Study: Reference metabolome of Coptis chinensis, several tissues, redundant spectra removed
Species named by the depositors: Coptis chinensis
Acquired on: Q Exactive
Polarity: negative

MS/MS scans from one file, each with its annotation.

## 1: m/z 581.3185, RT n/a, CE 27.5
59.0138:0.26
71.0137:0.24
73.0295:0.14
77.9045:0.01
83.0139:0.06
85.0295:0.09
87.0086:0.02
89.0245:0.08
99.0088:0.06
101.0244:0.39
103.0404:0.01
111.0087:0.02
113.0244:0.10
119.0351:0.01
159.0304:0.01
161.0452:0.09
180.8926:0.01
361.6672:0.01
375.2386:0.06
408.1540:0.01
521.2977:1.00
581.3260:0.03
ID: Best ion formula, uncertain: C27H49O13-. Confidence 0.51.
Peak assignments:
- 521.2977 C25H45O11-
- 375.2386 C19H35O7-
- 161.0452 C6H9O5-
- 113.0244 C5H5O3-
- 101.0244 C4H5O3-
- 99.0088 C4H3O3-
- 89.0245 C3H5O3-
- 85.0295 C4H5O2-
- 83.0139 C4H3O2-
- 73.0295 C3H5O2-
- 71.0137 C3H3O2-
- 59.0138 C2H3O2-

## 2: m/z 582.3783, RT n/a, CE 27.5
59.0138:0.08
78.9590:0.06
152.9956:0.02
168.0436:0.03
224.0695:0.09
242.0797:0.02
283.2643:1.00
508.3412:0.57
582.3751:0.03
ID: [M+CH3COO]- of LPC 18:0, C26H54NO7P; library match, given at the level the spectrum supports. (lysophosphatidylcholine).
Peak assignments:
- 582.3751 precursor
- 508.3412 C25H51NO7P-
- 283.2643 C18H35O2-
- 242.0797 C7H17NO6P-
- 224.0695 C7H15NO5P-
- 168.0436 C4H11NO4P-
- 152.9956 C3H6O5P-
- 78.9590 O3P-

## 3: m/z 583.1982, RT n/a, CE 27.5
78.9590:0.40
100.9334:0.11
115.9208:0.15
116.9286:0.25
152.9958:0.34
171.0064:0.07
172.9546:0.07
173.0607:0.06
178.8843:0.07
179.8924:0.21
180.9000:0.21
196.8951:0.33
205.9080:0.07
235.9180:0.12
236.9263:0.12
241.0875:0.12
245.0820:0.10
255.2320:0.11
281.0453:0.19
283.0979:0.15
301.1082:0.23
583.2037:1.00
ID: Not annotated.

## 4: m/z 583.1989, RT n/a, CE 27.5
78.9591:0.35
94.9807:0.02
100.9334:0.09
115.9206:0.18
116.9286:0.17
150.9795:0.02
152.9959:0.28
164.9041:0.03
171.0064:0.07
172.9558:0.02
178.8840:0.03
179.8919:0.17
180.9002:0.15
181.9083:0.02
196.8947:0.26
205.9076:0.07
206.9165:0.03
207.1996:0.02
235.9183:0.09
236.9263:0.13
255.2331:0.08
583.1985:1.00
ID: Unknown.

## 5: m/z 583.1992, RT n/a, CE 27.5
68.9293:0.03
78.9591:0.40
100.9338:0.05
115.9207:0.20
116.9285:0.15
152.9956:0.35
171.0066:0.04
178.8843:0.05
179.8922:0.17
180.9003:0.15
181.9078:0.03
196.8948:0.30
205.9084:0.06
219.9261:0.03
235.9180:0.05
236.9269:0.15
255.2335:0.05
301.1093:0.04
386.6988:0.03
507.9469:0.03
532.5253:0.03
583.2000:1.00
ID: No annotation.

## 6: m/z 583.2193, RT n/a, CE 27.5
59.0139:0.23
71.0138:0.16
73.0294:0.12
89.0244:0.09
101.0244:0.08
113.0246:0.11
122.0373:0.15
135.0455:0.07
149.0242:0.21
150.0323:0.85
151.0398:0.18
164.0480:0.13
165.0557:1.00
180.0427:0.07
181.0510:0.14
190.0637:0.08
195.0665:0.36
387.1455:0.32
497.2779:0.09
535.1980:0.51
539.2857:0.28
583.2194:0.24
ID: The ion is C31H35O11-. Confidence 0.99.
Peak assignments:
- 583.2194 precursor
- 535.1980 C30H31O9-
- 387.1455 C21H23O7-
- 195.0665 C10H11O4-
- 181.0510 C9H9O4-
- 165.0557 C9H9O3-
- 164.0480 C9H8O3-•
- 151.0398 C8H7O3-
- 150.0323 C8H6O3-•
- 149.0242 C8H5O3-
- 135.0455 C8H7O2-
- 122.0373 C7H6O2-•
- 113.0246 C5H5O3-
- 101.0244 C4H5O3-
- 89.0244 C3H5O3-
- 73.0294 C3H5O2-
- 71.0138 C3H3O2-
- 59.0139 C2H3O2-

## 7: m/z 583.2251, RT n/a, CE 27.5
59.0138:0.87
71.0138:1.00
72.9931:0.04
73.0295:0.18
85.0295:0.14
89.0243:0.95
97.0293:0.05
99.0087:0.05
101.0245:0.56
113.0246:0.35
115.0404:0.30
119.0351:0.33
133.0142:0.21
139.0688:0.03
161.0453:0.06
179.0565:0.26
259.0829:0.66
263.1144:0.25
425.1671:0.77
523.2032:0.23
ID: The ion is C24H39O16-. Confidence 0.98.
Peak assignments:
- 523.2032 C22H35O14-
- 425.1671 C17H29O12-
- 263.1144 C11H19O7-
- 259.0829 C11H15O7-
- 179.0565 C6H11O6-
- 161.0453 C6H9O5-
- 133.0142 C4H5O5-
- 119.0351 C4H7O4-
- 115.0404 C5H7O3-
- 113.0246 C5H5O3-
- 101.0245 C4H5O3-
- 99.0087 C4H3O3-
- 97.0293 C5H5O2-
- 89.0243 C3H5O3-
- 85.0295 C4H5O2-
- 73.0295 C3H5O2-
- 71.0138 C3H3O2-
- 59.0138 C2H3O2-

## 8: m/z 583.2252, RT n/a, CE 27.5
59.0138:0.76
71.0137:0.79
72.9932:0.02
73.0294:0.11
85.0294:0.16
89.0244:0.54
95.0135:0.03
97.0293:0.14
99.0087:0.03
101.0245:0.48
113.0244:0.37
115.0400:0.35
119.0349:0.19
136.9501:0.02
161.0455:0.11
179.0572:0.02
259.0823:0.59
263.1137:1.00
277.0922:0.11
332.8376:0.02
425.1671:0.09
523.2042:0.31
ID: The ion is C24H39O16-. Confidence 0.98.
Peak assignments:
- 523.2042 C22H35O14-
- 425.1671 C17H29O12-
- 277.0922 C11H17O8-
- 263.1137 C11H19O7-
- 259.0823 C11H15O7-
- 161.0455 C6H9O5-
- 119.0349 C4H7O4-
- 115.0400 C5H7O3-
- 113.0244 C5H5O3-
- 101.0245 C4H5O3-
- 97.0293 C5H5O2-
- 89.0244 C3H5O3-
- 85.0294 C4H5O2-
- 73.0294 C3H5O2-
- 71.0137 C3H3O2-
- 59.0138 C2H3O2-
